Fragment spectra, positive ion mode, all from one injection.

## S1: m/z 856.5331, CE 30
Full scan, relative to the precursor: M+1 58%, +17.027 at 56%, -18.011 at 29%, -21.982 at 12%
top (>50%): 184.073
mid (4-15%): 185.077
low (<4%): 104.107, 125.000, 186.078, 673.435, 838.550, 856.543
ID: No annotation. Elutes at 4.2 min.

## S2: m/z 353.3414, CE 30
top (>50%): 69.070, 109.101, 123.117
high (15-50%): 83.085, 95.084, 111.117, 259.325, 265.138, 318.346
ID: Ion formula C23H45O2+; adduct and structure open. (p = 0.98). Elutes at 4.4 min.

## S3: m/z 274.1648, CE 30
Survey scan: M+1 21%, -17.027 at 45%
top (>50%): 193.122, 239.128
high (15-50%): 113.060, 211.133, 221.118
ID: Ion formula C13H24NO5+; adduct and structure open. (p = 0.98). Elutes at 4.2 min.

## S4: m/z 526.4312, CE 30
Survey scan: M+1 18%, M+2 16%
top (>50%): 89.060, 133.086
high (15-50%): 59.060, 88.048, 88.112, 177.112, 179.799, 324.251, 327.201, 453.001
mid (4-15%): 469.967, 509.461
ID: Ion formula C27H60NO8+; adduct and structure open. Class: Organooxygen compounds. (p = 0.94). Elutes at 4.2 min.

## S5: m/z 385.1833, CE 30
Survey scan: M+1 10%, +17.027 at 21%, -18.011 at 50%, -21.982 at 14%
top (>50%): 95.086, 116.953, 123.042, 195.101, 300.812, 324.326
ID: Not annotated. Elutes at 4.3 min.

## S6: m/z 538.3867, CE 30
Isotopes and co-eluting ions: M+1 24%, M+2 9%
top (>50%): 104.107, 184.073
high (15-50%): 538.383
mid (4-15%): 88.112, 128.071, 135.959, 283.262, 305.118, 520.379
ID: Level 3: LPC 19:0 | C27H56NO7P | [M+H]+. Elutes at 4.4 min.

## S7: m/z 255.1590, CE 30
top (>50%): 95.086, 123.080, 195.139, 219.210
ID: Ion formula C14H23O4+; adduct and structure open. (p = 0.92). Elutes at 4.2 min.

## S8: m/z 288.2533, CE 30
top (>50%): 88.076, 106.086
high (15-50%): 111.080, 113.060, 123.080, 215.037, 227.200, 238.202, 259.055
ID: Lauryl diethanolamide, CCCCCCCCCCCC(=O)N(CCO)CCO or a close isomer (C16H33NO3, [M+H]+). Class: Fatty Acyls. (p = 0.94). Elutes at 4.3 min.
Ranked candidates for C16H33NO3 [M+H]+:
- Lauryl diethanolamide, CCCCCCCCCCCC(=O)N(CCO)CCO 0.15
- something else 0.85

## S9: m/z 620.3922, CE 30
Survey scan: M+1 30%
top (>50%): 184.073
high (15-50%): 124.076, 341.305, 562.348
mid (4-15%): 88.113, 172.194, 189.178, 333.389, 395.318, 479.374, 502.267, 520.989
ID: Ion formula C31H59NO9P+; adduct and structure open. Class: Glycerophospholipids. (p = 0.98). Elutes at 4.2 min.

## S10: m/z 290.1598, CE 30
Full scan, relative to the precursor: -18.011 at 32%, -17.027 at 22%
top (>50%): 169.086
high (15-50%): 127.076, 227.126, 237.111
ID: Ion formula C13H24NO6+; adduct and structure open. (p = 0.92). Elutes at 4.3 min.

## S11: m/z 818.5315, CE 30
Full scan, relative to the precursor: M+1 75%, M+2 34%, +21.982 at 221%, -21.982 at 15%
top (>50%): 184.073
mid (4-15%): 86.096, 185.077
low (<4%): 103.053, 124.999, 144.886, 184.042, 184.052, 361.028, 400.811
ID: Lipid PC 38:8;O (C46H76NO9P, [M+H]+); chains and positions are not fixed. (p = 0.94). Elutes at 4.4 min.

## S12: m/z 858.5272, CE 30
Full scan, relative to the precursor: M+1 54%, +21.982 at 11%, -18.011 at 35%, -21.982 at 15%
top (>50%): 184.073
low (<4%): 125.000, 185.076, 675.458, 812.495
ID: No annotation. Elutes at 4.3 min.

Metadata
Organism or sample type: Caenorhabditis elegans
Instrument: Thermo Orbitrap ID-X Tribrid
Time: day 1 adult
Medium: NGM plates with OP50, 51 mM NaCl
Method: positive mode lipidomics, C18
Material: whole worms (day 1 adults)
Genotype: wild type
This injection: sample source: C.Elegans tissue
Dataset: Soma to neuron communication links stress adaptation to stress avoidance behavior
